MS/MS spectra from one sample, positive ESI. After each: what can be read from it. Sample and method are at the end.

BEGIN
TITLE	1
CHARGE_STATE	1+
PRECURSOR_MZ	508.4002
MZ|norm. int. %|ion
99.044|100|C5H7O2+
133.101|95|
193.122|88|C12H17O2+
95.086|80|C7H11+
81.070|80|C6H9+
109.101|59|C8H13+
175.112|59|C12H15O+
107.086|55|C8H11+
147.117|53|
299.258|48|C18H35O3+
93.070|48|C7H9+
123.080|45|
119.086|45|C9H11+
105.070|43|C8H9+
121.101|43|
135.117|41|
69.070|40|C5H9+
125.096|37|
END
C30H54NO5+; most likely C30H50O5 as [M+NH4]+. No structure assigned. Retention 347 s.
Ranked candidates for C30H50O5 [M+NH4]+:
C=C(C)C1CCC2(C)C(CCC3C(C4(C)CCC(O)(C(C)(C)O)O4)CCC32C)C1(C)CCC(=O)O 0.11
C=C(C)C(CCC(C)(O)C1CCC2(C)C1CCC1C(C)(CCC(=O)O)C(C(=C)C)CCC12C)OO 0.08
something else 0.81

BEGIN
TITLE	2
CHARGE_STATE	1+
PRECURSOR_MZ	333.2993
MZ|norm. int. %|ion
71.086|100|C5H11+
59.050|89|C3H7O+
57.070|84|C4H9+
85.101|81|C6H13+
91.054|51|C7H7+
240.269|24|
89.060|22|
58.066|17|
117.091|16|C6H13O2+
69.070|14|C5H9+
83.086|11|C6H11+
81.070|11|C6H9+
95.085|10|C7H11+
97.101|9|C7H13+
288.195|8|
151.097|8|C6H15O4+
57.034|8|C3H5O+
241.272|7|
END
C19H41O4+; most likely C19H40O4 as [M+H]+. No structure assigned. Retention 338 s.

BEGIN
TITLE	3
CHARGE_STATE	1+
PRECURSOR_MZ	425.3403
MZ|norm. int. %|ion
425.341|100|precursor
81.070|22|C6H9+
95.086|12|C7H11+
109.101|10|C8H13+
133.101|9|
407.331|8|C29H43O+ (H2O lost)
167.070|8|
69.070|7|C5H9+
107.086|6|C8H11+
267.174|6|C19H23O+
121.101|5|
173.096|5|C12H13O+
123.117|5|C9H15+
365.320|5|C27H41+ (C2H4O2 lost)
135.117|5|
93.070|5|C7H9+
149.132|5|C11H17+
71.086|4|C5H11+
END
Composition C29H45O2+; not identified further. Retention 355 s.

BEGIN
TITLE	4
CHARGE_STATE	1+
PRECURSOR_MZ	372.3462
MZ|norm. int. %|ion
95.086|100|C7H11+
71.086|94|C5H11+
274.216|90|
81.070|75|C6H9+
83.086|72|C6H11+
57.070|72|C4H9+
109.101|70|C8H13+
336.298|65|
97.101|64|C7H13+
69.070|64|C5H9+
99.080|62|C6H11O+
144.102|47|
121.101|42|
176.143|41|C12H18N+
133.101|39|
93.070|37|C7H9+
119.086|35|C9H11+
111.117|32|C8H15+
END
Composition C22H46NO3+; not identified further. Retention 348 s.

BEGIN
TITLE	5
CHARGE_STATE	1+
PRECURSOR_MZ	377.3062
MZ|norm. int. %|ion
377.306|100|precursor
179.143|49|C12H19O+
123.080|21|
359.343|11|
81.070|10|C6H9+
95.086|10|C7H11+
331.263|9|C22H35O2+ (C2H6O lost)
69.070|8|C5H9+
321.242|7|C20H33O3+ (C4H8 lost)
109.101|6|C8H13+
71.086|6|C5H11+
107.086|6|C8H11+
73.029|5|C3H5O2+
147.117|5|
121.101|5|
109.065|5|C7H9O+
119.086|5|C9H11+
93.070|5|C7H9+
END
C24H41O3+; most likely C24H40O3 as [M+H]+. No structure assigned. Retention 346 s.
Ranked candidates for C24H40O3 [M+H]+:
CCCCCc1oc(C=CCCCCCCCCC(=O)OCC)c(C)c1C (in silico) 0.16
something else 0.84

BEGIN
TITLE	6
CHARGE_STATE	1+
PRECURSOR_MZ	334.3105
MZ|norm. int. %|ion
334.309|100|precursor
72.081|79|C4H10N+
98.060|46|C5H8NO+
70.065|13|C4H8N+
95.086|11|C7H11+
81.070|10|C6H9+
55.055|9|C4H7+
109.101|8|C8H13+
69.070|7|C5H9+
140.107|7|C8H14NO+
154.123|7|C9H16NO+
67.054|6|C5H7+
83.085|5|C6H11+
236.200|5|C15H26NO+ (C7H14 lost)
182.153|4|C11H20NO+
168.138|4|C10H18NO+
196.170|4|C12H22NO+
END
Composition C22H40NO+; not identified further. Class: Pyrrolidines. Retention 352 s.

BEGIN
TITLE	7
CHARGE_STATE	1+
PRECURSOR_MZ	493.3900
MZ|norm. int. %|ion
109.101|100|C8H13+
95.086|95|C7H11+
363.172|91|
81.070|87|C6H9+
107.086|79|C8H11+
121.101|65|
133.101|64|
135.117|60|
307.109|59|
147.117|56|
364.175|54|
93.070|54|C7H9+
69.070|49|C5H9+
251.047|48|
149.133|48|C11H17+
125.096|44|
127.112|39|C8H15O+
203.180|38|C15H23+
END
C30H53O5+; most likely C30H52O5 as [M+H]+. No structure assigned. Retention 344 s.

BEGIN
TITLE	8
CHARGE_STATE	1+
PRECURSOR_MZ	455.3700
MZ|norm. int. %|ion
97.101|100|C7H13+
125.096|81|
81.070|71|C6H9+
95.086|70|C7H11+
83.086|63|C6H11+
57.070|60|C4H9+
111.080|56|C7H11O+
55.055|55|C4H7+
71.086|50|C5H11+
107.086|48|C8H11+
109.101|47|C8H13+
79.054|39|C6H7+
69.070|39|C5H9+
67.055|33|C5H7+
85.101|33|C6H13+
121.101|30|
313.273|29|
99.044|27|C5H7O2+
END
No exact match. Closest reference: MG 24:1 ([M+H]+ 441.3938), shifted by +13.9793 (+O -H2). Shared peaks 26, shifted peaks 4. Likely C27H50O5, observed as [M+H]+. Probably CH2 oxidized to a carbonyl; the site is not known. The formula is firmer than the structure. Retention 350 s.

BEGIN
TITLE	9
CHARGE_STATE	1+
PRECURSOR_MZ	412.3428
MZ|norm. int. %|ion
71.086|100|C5H11+
99.080|80|C6H11O+
81.070|53|C6H9+
95.086|50|C7H11+
121.101|41|
109.101|40|C8H13+
377.306|37|C24H41O3+ (H2O + NH3 lost)
395.316|31|C24H43O4+ (NH3 lost)
93.070|31|C7H9+
67.055|29|C5H7+
86.097|26|
69.070|25|C5H9+
107.086|25|C8H11+
125.096|24|
135.117|22|
83.086|21|C6H11+
97.101|21|C7H13+
139.112|20|C9H15O+
END
Composition C24H46NO4+; not identified further. Retention 336 s.

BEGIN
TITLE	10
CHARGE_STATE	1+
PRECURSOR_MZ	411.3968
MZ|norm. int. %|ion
145.134|100|C7H17N2O+
128.107|51|C7H14NO+
86.097|48|C5H12N+
411.395|30|precursor
149.096|5|C10H13O+
72.045|5|C3H6NO+
95.086|5|C7H11+
352.358|5|C23H46NO+ (C2H5NO lost)
81.070|4|C6H9+
69.070|4|
369.384|4|
109.101|4|
END
C25H51N2O2+; most likely C25H50N2O2 as [M+H]+. No structure assigned. Retention 347 s.
Ranked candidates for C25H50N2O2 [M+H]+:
CCCCCCCCCCCCCCCCCC(=O)NCCCCCNC(C)=O (in silico) 0.21
something else 0.79

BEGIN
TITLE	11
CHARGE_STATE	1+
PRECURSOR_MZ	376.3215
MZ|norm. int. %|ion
121.065|100|C8H9O+
138.091|39|C8H12NO+
376.323|20|precursor
57.070|4|C4H9+
71.086|3|C5H11+
END
C24H41NO2, [M+H]+, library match (level 2). SMILES CCCCCCCCCCCCCCCC(=O)NCCc1ccc(O)cc1 Branching and double-bond position are not determined by this spectrum. Retention 341 s.

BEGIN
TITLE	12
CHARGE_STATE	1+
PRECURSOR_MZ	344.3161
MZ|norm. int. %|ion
299.258|100|C18H35O3+ (C2H7N lost)
81.070|46|C6H9+
141.127|45|C9H17O+
97.101|43|C7H13+
83.086|41|C6H11+
71.086|40|C5H11+
57.070|40|C4H9+
95.086|39|C7H11+
263.237|34|C18H31O+ (C2H11NO2 lost)
69.070|32|C5H9+
245.226|28|C18H29+ (C2H13NO3 lost)
123.117|27|C9H15+
109.101|26|C8H13+
111.117|25|C8H15+
89.060|21|
67.055|19|C5H7+
107.086|17|C8H11+
281.247|17|C18H33O2+ (C2H9NO lost)
END
C20H42NO3+; most likely C20H38O3 as [M+NH4]+. No structure assigned. Retention 348 s.

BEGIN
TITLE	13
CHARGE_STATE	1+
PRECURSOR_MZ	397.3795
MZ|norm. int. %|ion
159.149|100|C8H19N2O+
86.097|81|C5H12N+
142.123|48|C8H16NO+
397.379|43|precursor
341.353|14|C21H45N2O+ (C3H4O lost)
145.134|13|C7H17N2O+
324.326|10|C21H42NO+ (C3H7NO lost)
81.070|10|C6H9+
71.086|10|C5H11+
95.086|10|C7H11+
93.070|8|C7H9+
69.070|8|C5H9+
109.101|8|C8H13+
57.070|7|C4H9+
83.086|6|C6H11+
86.060|6|C4H8NO+
128.107|6|C7H14NO+
99.080|6|C6H11O+
END
C24H49N2O2+; most likely C24H48N2O2 as [M+H]+. No structure assigned. Retention 338 s.
Ranked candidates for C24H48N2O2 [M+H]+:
CCCCCCCCCCCCCCCC(=O)NCCCCCNC(=O)CC (in silico) 0.13
something else 0.87

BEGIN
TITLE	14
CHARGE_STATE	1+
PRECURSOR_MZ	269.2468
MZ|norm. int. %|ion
219.211|100|C16H27+ (CH6O2 lost)
69.070|98|C5H9+
135.117|93|
83.086|92|C6H11+
97.101|81|C7H13+
121.101|80|
81.070|78|C6H9+
95.086|72|C7H11+
57.070|63|C4H9+
237.221|61|C16H29O+ (CH4O lost)
149.133|60|
107.086|50|C8H11+
109.101|48|C8H13+
93.070|44|C7H9+
71.086|41|C5H11+
163.148|39|
97.065|37|C6H9O+
55.055|37|C4H7+
END
Composition C17H33O2+; not identified further. Retention 336 s.
Ranked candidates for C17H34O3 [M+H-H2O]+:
methyl 7-hydroxyhexadecanoate, CCCCCCCCCC(O)CCCCCC(=O)OC 0.07
methyl 10-hydroxyhexadecanoate, CCCCCCC(O)CCCCCCCCC(=O)OC 0.07
methyl 8-hydroxyhexadecanoate, CCCCCCCCC(O)CCCCCCC(=O)OC 0.06
methyl 6-hydroxyhexadecanoate, CCCCCCCCCCC(O)CCCCC(=O)OC 0.05
methyl 9-hydroxyhexadecanoate, CCCCCCCC(O)CCCCCCCC(=O)OC 0.03
something else 0.72

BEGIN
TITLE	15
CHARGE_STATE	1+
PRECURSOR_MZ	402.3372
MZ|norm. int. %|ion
121.065|100|C8H9O+
138.091|34|C8H12NO+
402.338|23|precursor
69.070|3|
122.068|3|
END
C26H44NO2+; most likely C26H43NO2 as [M+H]+. No structure assigned. Retention 343 s.

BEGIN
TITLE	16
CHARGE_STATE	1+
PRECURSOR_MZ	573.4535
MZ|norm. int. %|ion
95.086|100|C7H11+
81.070|91|C6H9+
67.055|62|C5H7+
109.101|48|C8H13+
107.086|37|C8H11+
93.070|37|C7H9+
279.232|34|C18H31O2+
121.101|32|
69.070|31|C5H9+
97.101|30|C7H13+
83.086|30|C6H11+
133.101|28|
119.086|26|C9H11+
123.117|26|C9H15+
555.441|25|
125.096|24|
147.117|24|
105.070|24|C8H9+
END
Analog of 4,5,9,9,13,20,20-heptamethyl-24-oxahexacyclo[17.3.2.0<1,18>.0<4,17>.0<5,14>.0< 8,13>]tetracos-10-yl acetate (CC(=O)OC1CCC2(C)C(CCC3(C)C2CCC2C4C5OCC4(CCC5(C)C)CCC23C)C1(C)C); mass difference +88.0524, +C4H8O2. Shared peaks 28, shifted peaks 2. Likely C36H60O5, observed as [M+H]+. The scaffold is a hypothesis. Retention 351 s.

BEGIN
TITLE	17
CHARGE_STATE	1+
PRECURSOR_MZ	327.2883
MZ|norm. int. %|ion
71.086|100|C5H11+
81.070|97|C6H9+
57.070|90|C4H9+
97.101|82|C7H13+
83.086|73|C6H11+
141.127|69|C9H17O+
69.070|64|C5H9+
95.086|57|C7H11+
299.258|56|C18H35O3+ (C2H4 lost)
109.101|50|C8H13+
123.117|45|C9H15+
67.055|40|C5H7+
111.117|40|C8H15+
245.226|37|C18H29+ (C2H10O3 lost)
263.237|34|C18H31O+ (C2H8O2 lost)
298.310|31|
107.086|27|C8H11+
133.101|26|
END
C20H39O3+; most likely C20H38O3 as [M+H]+. No structure assigned. Retention 347 s.
Ranked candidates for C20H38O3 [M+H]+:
ethyl 10-oxooctadecanoate, CCCCCCCCC(=O)CCCCCCCCC(=O)OCC 0.24
something else 0.76

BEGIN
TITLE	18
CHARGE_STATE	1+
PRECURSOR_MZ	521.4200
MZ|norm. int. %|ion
69.070|100|C5H9+
81.070|97|C6H9+
95.086|86|C7H11+
147.117|71|
121.101|62|
109.101|58|C8H13+
139.112|55|C9H15O+
93.070|53|C7H9+
67.055|48|C5H7+
107.086|45|C8H11+
119.086|44|C9H11+
123.117|44|C9H15+
521.419|44|precursor
83.086|37|C6H11+
133.101|37|
105.070|34|C8H9+
165.127|33|C11H17O+
97.101|32|C7H13+
END
Composition C32H57O5+; not identified further. Retention 338 s.

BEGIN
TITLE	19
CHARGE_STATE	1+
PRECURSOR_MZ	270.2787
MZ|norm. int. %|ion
270.279|100|precursor
158.154|18|C9H20NO+
71.086|14|C5H11+
57.070|13|C4H9+
81.070|3|C6H9+
69.070|3|C5H9+
95.086|3|C7H11+
109.101|2|C8H13+
102.091|2|C5H12NO+
97.101|2|C7H13+
83.086|2|C6H11+
121.101|2|
135.116|2|
55.055|1|C4H7+
133.101|1|
107.086|1|C8H11+
85.101|1|C6H13+
123.116|1|C9H15+
END
C17H36NO+; most likely C17H35NO as [M+H]+. No structure assigned. Retention 342 s.
Ranked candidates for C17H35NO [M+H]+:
N,N-bis(2-ethylhexyl)formamide, CCCCC(CC)CN(C=O)CC(CC)CCCC 0.10
something else 0.90

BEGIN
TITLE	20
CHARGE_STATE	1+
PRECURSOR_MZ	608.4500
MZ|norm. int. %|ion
279.232|100|C18H31O2+
183.102|94|C10H15O3+
95.086|82|C7H11+
81.070|79|C6H9+
59.050|78|C3H7O+
195.102|68|C11H15O3+
109.101|67|C8H13+
167.107|53|C10H15O2+
93.070|51|C7H9+
183.138|50|C11H19O2+
107.086|49|C8H11+
121.101|46|
67.055|43|C5H7+
99.044|40|C5H7O2+
135.117|39|
125.096|39|
133.101|39|
153.091|37|C9H13O2+
END
C35H62NO7+; most likely C35H58O7 as [M+NH4]+. No structure assigned. Retention 344 s.

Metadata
Organism: Homo sapiens
Mass spectrometer: Q Exactive
Preparation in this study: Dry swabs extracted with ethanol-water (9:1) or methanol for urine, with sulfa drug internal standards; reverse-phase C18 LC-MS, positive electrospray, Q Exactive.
Sample: material: feces; extract: ethanol-water (9:1); clinical group: healthy; method: C18 positive ESI, Q Exactive
Data set: Amerindians UrbanizationGradient
Tags: feces, urine, skin, urban
